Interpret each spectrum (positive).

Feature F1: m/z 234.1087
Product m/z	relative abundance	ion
60.045	0.98	C2H6NO+ (loss of C6H10N2O4)
74.061	0.32	C3H8NO+ (loss of C5H8N2O4)
84.045	0.34	C4H6NO+ (loss of C4H10N2O4)
101.071	0.25	C4H9N2O+ (loss of C4H7NO4)
106.050	1.00	C3H8NO3+ (loss of C5H8N2O2)
130.050	0.56	C5H8NO3+ (loss of C3H8N2O2)
133.061	0.30	C4H9N2O3+ (loss of C4H7NO2)
147.077	0.50	C5H11N2O3+ (loss of C3H5NO2)
159.076	0.24	C6H11N2O3+ (loss of C2H5NO2)
217.082	0.30	C8H13N2O5+ (loss of NH3)
-> Likely formula C8H15N3O5 ([M+H]+, ion C8H16N3O5+). Confidence 0.98. It comes off at 588 s.

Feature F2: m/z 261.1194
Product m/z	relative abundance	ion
70.066	0.48	C4H8N+ (loss of C5H9N3O5)
84.045	0.40	C4H6NO+ (loss of C5H11N3O4)
84.081	0.64	C5H10N+ (loss of C4H7N3O5)
86.097	0.63	C5H12N+ (loss of C4H5N3O5)
124.923	0.41
129.102	0.80	C6H13N2O+ (loss of C3H4N2O4)
130.086	1.00	C6H12NO2+ (loss of C3H5N3O3)
133.061	0.69	C4H9N2O3+ (loss of C5H8N2O2)
145.109	0.46	C5H13N4O+ (loss of C4H4O4)
147.113	0.79	C6H15N2O2+ (loss of C3H2N2O3)
-> Likely formula C9H16N4O5 ([M+H]+, ion C9H17N4O5+). Class: Carboxylic acids and derivatives. Confidence 0.98. It comes off at 596 s.

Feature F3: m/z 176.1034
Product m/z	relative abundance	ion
70.066	0.56	C4H8N+ (loss of C2H6N2O3)
113.071	0.28	C5H9N2O+ (loss of CH5NO2)
114.055	1.00	C5H8NO2+ (loss of CH6N2O)
115.087	0.58	C5H11N2O+ (loss of CH3NO2)
118.087	0.60	C5H12NO2+ (loss of CH2N2O)
136.076	0.68
158.118	0.35
159.076	0.83	C6H11N2O3+ (loss of NH3)
159.117	0.60
176.104	0.48	C6H14N3O3+ precursor
-> Likely formula C6H13N3O3 ([M+H]+, ion C6H14N3O3+). Confidence 0.94. It comes off at 597 s.
Ranked candidates for C6H13N3O3 [M+H]+: Citrulline, NC(=O)NCCCC(N)C(=O)O: 13%; other: 87%

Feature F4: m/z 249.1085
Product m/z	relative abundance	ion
74.061	0.70	C3H8NO+ (loss of C6H9NO5)
84.045	0.43	C4H6NO+ (loss of C5H11NO5)
84.081	0.33	C5H10N+ (loss of C4H7NO6)
88.040	0.17	C3H6NO2+ (loss of C6H11NO4)
102.055	0.44	C4H8NO2+ (loss of C5H9NO4)
118.087	0.27	C5H12NO2+ (loss of C4H5NO4)
120.066	1.00	C4H10NO3+ (loss of C5H7NO3)
130.050	0.40	C5H8NO3+ (loss of C4H9NO3)
138.053	0.23
147.076	0.27	C5H11N2O3+ (loss of C4H6O3)
-> Likely formula C9H16N2O6 ([M+H]+, ion C9H17N2O6+). Class: Carboxylic acids and derivatives. Confidence 0.98. It comes off at 599 s.
Ranked candidates for C9H16N2O6 [M+H]+: gamma-glutamylthreonine, CC(O)C(NC(=O)CCC(N)C(=O)O)C(=O)O: 44%; other: 56%

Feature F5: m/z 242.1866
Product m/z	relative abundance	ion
70.066	0.05	C4H8N+ (loss of C8H16N2O2)
84.081	0.09	C5H10N+ (loss of C7H14N2O2)
129.102	0.06	C6H13N2O+ (loss of C6H11NO)
141.102	0.11	C7H13N2O+ (loss of C5H11NO)
197.165	0.13	C11H21N2O+ (loss of CH3NO)
209.092	0.07
225.160	1.00	C12H21N2O2+ (loss of NH3)
226.163	0.13
227.102	0.08
242.186	0.51	C12H24N3O2+ precursor
-> Likely formula C12H23N3O2 ([M+H]+, ion C12H24N3O2+). Confidence 0.73. It comes off at 601 s.
Ranked candidates for C12H23N3O2 [M+H]+: 3-(4-aminobutyl)-6-(2-methylpropyl)piperazine-2,5-dione, CC(C)CC1NC(=O)C(CCCCN)NC1=O: 40%; 3-(4-aminobutyl)-6-[(2S)-butan-2-yl]piperazine-2,5-dione, CCC(C)C1NC(=O)C(CCCCN)NC1=O (in silico): 10%; other: 50%

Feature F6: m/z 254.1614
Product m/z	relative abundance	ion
123.056	0.21	C6H7N2O+ (loss of C5H13N3O)
194.129	0.15	C10H16N3O+ (loss of CH4N2O)
195.113	0.81	C10H15N2O2+ (loss of CH5N3)
196.116	0.08
237.135	0.07	C11H17N4O2+ (loss of NH3)
254.161	1.00	C11H20N5O2+ precursor
-> Composition C11H20N5O2+; not identified further. Confidence 0.99. It comes off at 608 s.

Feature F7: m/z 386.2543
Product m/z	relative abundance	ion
70.066	1.00	C4H8N+
71.050	0.62	C4H7O+
81.034	0.26	C5H5O+
88.076	0.36	C4H10NO+
114.092	0.56	C6H12NO+
126.091	0.24	C7H12NO+
132.102	0.64	C6H14NO2+
187.108	0.23
202.144	0.24	C10H20NO3+ (loss of C10H16O3)
368.242	0.27
-> Likely formula C20H35NO6 ([M+H]+, ion C20H36NO6+). Confidence 0.90. It comes off at 613 s.

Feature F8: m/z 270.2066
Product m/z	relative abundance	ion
70.066	0.80	C4H8N+
71.050	1.00	C4H7O+ (loss of C11H21NO2)
81.071	0.19	C6H9+ (loss of C9H19NO3)
88.076	0.67	C4H10NO+ (loss of C11H18O2)
97.065	0.23	C6H9O+ (loss of C9H19NO2)
114.092	0.95	C6H12NO+ (loss of C9H16O2)
127.087	0.27
132.102	0.67	C6H14NO2+ (loss of C9H14O)
137.071	0.73
216.175	0.31	C15H22N+ (loss of 3 H2O)
-> Composition C15H28NO3+; not identified further. Confidence 0.96. It comes off at 620 s.

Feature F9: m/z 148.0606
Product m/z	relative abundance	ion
64.928	0.09
84.045	1.00	C4H6NO+ (loss of CH2O2 + H2O)
102.055	0.45	C4H8NO2+ (loss of CH2O2)
105.954	0.13
108.081	0.07
123.965	0.68
124.015	0.17
130.050	0.44	C5H8NO3+ (loss of H2O)
133.960	0.08
148.060	0.12	C5H10NO4+ precursor
-> C5H9NO4, seen as [M+H]+; assigned to glutamic acid, NC(CCC(=O)O)C(=O)O. Class: Carboxylic acids and derivatives. Confidence 0.93. It comes off at 621 s.
Ranked candidates for C5H9NO4 [M+H]+: glutamic acid, NC(CCC(=O)O)C(=O)O: 93%; other: 7%

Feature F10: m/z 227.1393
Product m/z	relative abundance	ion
70.066	0.02
84.081	1.00	C5H10N+ (loss of C6H9NO3)
85.085	0.05
125.071	0.04
169.097	0.18	C8H13N2O2+ (loss of C3H6O)
209.128	0.60	C11H17N2O2+ (loss of H2O)
210.132	0.09
211.119	0.03
211.144	0.15
227.139	0.32	C11H19N2O3+ precursor
-> Likely formula C11H18N2O3 ([M+H]+, ion C11H19N2O3+). Class: Carboxylic acids and derivatives. Confidence 0.94. It comes off at 630 s.
Ranked candidates for C11H18N2O3 [M+H]+: 1-(piperidine-2-carbonyl)pyrrolidine-2-carboxylic acid, O=C(O)C1CCCN1C(=O)C1CCCCN1: 19%; CC1(C(=O)N2CCCC2C(=O)O)CCCN1: 3%; other: 78%

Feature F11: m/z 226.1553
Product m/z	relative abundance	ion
70.066	0.03
84.081	1.00	C5H10N+ (loss of C6H10N2O2)
125.071	0.05	C6H9N2O+ (loss of C5H11NO)
169.097	0.05	C8H13N2O2+ (loss of C3H7N)
181.134	0.03
209.129	0.94	C11H17N2O2+ (loss of NH3)
210.132	0.11
211.144	0.03
226.155	0.49	C11H20N3O2+ precursor
-> Composition C11H20N3O2+; not identified further. Class: Carboxylic acids and derivatives. Confidence 0.97. It comes off at 631 s.

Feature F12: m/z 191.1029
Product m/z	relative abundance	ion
82.066	0.04	C5H8N+ (loss of C2H7NO4)
84.081	0.04
105.963	0.06
128.071	1.00	C6H10NO2+ (loss of CH5NO2)
129.074	0.07
149.953	0.03
159.117	0.04
173.092	0.09	C7H13N2O3+ (loss of H2O)
174.076	0.06	C7H12NO4+ (loss of NH3)
191.103	0.15	C7H15N2O4+ precursor
-> Likely formula C7H14N2O4 ([M+H]+, ion C7H15N2O4+). Class: Carboxylic acids and derivatives. Confidence 0.99. It comes off at 634 s.
Ranked candidates for C7H14N2O4 [M+H]+: 2,6-diaminopimelic acid, NC(CCCC(N)C(=O)O)C(=O)O: 27%; 2,5-diamino-3-methylhexanedioic acid, CC(CC(N)C(=O)O)C(N)C(=O)O: 4%; other: 69%

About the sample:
Species: Streptomyces nojiriensis
Mass spectrometer: Q Exactive HF
Study design: Culture extracts of Streptomyces nojiriensis JCM 3382 were profiled by LC-MS/MS and GNPS molecular networking to detect secondary metabolites such as nojirimycin, tambromycins, setomimycin and linearmycins. The three runs are replicate extracts of one strain with no comparison groups.
Genome: CP071139
Strain: JCM 3382
Genotype: wild type
Material: culture extract
Project: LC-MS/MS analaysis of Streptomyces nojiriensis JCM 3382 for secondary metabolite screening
